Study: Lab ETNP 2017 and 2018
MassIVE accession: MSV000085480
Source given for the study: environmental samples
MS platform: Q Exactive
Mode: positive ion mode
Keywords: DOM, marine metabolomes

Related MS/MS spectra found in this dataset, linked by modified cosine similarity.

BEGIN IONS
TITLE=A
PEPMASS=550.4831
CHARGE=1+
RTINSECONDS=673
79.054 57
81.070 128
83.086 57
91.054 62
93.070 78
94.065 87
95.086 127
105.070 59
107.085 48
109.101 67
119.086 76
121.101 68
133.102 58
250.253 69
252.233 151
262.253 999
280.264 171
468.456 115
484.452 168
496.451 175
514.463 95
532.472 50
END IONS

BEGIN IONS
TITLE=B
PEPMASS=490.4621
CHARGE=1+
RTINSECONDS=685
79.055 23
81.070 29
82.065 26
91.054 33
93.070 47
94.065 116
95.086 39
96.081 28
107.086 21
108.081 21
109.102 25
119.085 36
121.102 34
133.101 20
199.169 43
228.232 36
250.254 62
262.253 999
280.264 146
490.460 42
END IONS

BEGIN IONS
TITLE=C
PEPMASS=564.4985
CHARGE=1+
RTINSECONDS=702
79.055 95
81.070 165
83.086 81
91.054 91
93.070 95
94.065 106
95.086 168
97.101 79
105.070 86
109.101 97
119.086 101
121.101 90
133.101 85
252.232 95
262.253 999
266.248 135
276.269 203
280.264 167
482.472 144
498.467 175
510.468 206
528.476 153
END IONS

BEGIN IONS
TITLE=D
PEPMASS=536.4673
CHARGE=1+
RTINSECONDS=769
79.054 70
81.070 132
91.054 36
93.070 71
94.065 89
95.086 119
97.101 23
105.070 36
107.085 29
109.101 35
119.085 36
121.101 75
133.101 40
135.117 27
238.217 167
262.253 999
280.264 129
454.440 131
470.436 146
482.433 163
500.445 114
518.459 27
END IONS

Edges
A - D: 14.016 (+CH2)
C - D: 28.031 (+C2H4)
D - B: 46.005 (+CH2O2)

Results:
D: Lipid Cer 33:3;O3 (C33H61NO4, [M+H]+); chains and positions are not fixed. (p = 0.91)
A: Ion formula C34H64NO4+; adduct and structure open. (p = 1.00)
C: Ion formula C35H66NO4+; adduct and structure open. (p = 1.00)
B: Ion formula C32H60NO2+; adduct and structure open.
